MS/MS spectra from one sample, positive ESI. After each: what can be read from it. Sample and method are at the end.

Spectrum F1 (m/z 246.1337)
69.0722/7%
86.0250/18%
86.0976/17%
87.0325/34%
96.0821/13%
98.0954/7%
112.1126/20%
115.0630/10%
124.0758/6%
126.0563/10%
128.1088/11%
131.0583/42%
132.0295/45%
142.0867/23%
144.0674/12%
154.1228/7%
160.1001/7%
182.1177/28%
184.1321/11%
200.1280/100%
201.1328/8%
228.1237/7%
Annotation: Ion C11H20NO5+, likely [M+H]+ of C11H19NO5; structure open. RT 27 s.
Ranked candidates for C11H19NO5 [M+H]+: CC(=O)CC(NC(CC(C)C)C(=O)O)C(=O)O (in silico): 0.14 | none of these: 0.86

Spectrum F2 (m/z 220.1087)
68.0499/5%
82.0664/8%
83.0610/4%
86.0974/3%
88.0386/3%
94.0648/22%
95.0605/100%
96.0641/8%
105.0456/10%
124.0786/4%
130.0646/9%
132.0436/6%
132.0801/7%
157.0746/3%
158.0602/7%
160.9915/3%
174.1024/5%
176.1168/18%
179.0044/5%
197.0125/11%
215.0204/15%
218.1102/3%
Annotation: Main product ions: 105.0456 C6H5N2+, 95.0605 C5H7N2+, 94.0648 C6H8N+. Ion C11H14N3O2+, likely [M+H]+ of C11H13N3O2; structure open. RT 35 s.

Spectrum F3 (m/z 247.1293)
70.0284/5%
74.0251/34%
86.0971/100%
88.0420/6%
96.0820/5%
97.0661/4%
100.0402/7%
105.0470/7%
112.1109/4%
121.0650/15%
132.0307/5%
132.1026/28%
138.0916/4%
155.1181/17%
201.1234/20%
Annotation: Ion C10H19N2O5+, likely [M+H]+ of C10H18N2O5; structure open. RT 46 s.
Ranked candidates for C10H18N2O5 [M+H]+: beta-Aspartylleucine, CC(C)CC(NC(=O)CC(N)C(=O)O)C(=O)O: 0.43 | Asp-Ile, CCC(C)C(NC(=O)C(N)CC(=O)O)C(=O)O: 0.03 | none of these: 0.54

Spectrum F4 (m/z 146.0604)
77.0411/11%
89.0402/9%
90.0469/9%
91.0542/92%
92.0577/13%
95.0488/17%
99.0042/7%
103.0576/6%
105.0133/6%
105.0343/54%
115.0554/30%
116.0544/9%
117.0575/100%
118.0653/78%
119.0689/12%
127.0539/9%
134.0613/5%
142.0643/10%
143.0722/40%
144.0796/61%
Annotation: Fragment formulas: 118.0653 C8H8N+, 105.0343 C7H5O+, 91.0542 C7H7+, 89.0402 C7H5+. Composition C9H8NO+; not identified further. Possibly formed in the source. RT 53 s.

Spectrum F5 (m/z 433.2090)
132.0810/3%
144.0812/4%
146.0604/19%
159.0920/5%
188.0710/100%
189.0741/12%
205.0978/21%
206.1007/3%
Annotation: Main product ions: 205.0978 C11H13N2O2+, 188.0710 C11H10NO2+, 146.0604 C9H8NO+. Ion C21H29N4O6+, likely [M+H]+ of C21H28N4O6; structure open. RT 57 s.

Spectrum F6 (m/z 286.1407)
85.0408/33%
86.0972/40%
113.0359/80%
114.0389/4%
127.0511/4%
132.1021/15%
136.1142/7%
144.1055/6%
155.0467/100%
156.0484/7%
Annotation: Peaks explained: 155.0467 C6H7N2O3+, 113.0359 C4H5N2O2+, 86.0972 C5H12N+. Ion C12H20N3O5+, likely [M+H]+ of C12H19N3O5; structure open. Likely class: Carboxylic acids and derivatives. RT 90 s.
Ranked candidates for C12H19N3O5 [M+H]+: CC(C)CC(NC(=O)CCN1CC(O)=NC1=O)C(=O)O (in silico): 0.11 | none of these: 0.89

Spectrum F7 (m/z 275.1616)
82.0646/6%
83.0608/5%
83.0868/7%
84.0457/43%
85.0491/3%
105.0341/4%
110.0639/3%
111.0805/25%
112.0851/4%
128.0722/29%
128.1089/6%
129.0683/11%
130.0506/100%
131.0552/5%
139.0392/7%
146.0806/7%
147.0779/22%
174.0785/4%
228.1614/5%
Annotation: Ion C12H23N2O5+, likely [M+H]+ of C12H22N2O5; structure open. RT 92 s.

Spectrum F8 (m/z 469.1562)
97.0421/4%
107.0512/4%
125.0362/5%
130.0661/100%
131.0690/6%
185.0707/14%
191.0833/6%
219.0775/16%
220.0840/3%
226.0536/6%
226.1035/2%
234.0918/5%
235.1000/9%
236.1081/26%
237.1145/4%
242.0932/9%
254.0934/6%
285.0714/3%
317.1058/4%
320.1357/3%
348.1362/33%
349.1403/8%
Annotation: Fragment formulas: 254.0934 C14H12N3O2+, 242.0932 C13H12N3O2+, 226.0536 C10H12NO3S+, 219.0775 C11H11N2O3+, 191.0833 C10H11N2O2+, 130.0661 C9H8N+. Ion C23H25N4O5S+, likely [M+H]+ of C23H24N4O5S; structure open. RT 146 s.
Ranked candidates for C23H24N4O5S [M+H]+: NC(CSC(c1ccc(O)cc1)C1NC(=O)C(Cc2c[nH]c3ccccc23)NC1=O)C(=O)O (in silico): 0.22 | none of these: 0.78

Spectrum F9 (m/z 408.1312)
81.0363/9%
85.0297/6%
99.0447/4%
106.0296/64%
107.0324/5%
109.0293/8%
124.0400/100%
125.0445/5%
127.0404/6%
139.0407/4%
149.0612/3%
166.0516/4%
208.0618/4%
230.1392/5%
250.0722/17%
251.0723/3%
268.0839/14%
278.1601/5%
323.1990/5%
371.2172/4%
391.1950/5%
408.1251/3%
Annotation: Fragment formulas: 124.0400 C6H6NO2+, 106.0296 C6H4NO+. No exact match. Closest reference: Poliothrysoside, O=C(OCC1OC(Oc2ccc(O)cc2CO)C(O)C(O)C1O)c1ccccc1 ([M+H]+ 407.1337), shifted by +0.9952 (+N -CH). 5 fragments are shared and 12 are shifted. So [M+H]+ of C19H21NO9. The formula is firmer than the structure. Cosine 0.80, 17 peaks. RT 167 s.

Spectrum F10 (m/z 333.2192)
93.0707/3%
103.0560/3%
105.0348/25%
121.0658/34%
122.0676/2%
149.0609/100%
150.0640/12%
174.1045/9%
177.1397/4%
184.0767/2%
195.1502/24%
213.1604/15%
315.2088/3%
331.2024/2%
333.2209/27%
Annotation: Fragments: 149.0609 C9H9O2+, 121.0658 C8H9O+. Ion C19H29N2O3+, likely [M+H]+ of C19H28N2O3; structure open. RT 219 s.

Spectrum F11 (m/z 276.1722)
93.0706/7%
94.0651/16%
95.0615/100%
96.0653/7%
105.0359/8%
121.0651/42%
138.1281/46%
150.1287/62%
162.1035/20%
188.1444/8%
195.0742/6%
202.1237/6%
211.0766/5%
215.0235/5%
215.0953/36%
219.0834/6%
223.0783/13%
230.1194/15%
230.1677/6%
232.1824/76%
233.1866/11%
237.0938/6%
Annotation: Peaks explained: 232.1824 C14H22N3+, 162.1035 C9H12N3+, 150.1287 C10H16N+, 138.1281 C9H16N+, 121.0651 C8H9O+, 95.0615 C5H7N2+. Composition C15H22N3O2+; not identified further. RT 225 s.
Ranked candidates for C15H21N3O2 [M+H]+: CCCCCc1cccn1C(Cc1cnc[nH]1)C(=O)O (in silico): 0.12 | none of these: 0.88

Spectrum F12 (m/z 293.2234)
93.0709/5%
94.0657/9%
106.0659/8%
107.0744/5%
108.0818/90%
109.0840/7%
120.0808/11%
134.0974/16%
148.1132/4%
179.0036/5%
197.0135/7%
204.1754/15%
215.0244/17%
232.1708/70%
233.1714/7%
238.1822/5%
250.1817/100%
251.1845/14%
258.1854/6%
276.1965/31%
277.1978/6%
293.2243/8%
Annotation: Fragments: 276.1965 C17H26NO2+, 250.1817 C15H24NO2+, 232.1708 C15H22NO+, 108.0818 C7H10N+. Tentative composition C17H29N2O2+. RT 231 s.

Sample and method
Sample origin: Homo sapiens
Acquired on: maXis
Preparation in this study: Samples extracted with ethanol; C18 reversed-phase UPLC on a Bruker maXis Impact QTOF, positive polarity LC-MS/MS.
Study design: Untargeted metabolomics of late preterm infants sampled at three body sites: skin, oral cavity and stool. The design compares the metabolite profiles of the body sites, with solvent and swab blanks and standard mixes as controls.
Material: feces
Clinical group: healthy late preterm infant
Method: C18 RP-UPLC maXis Impact positive mode
Keywords: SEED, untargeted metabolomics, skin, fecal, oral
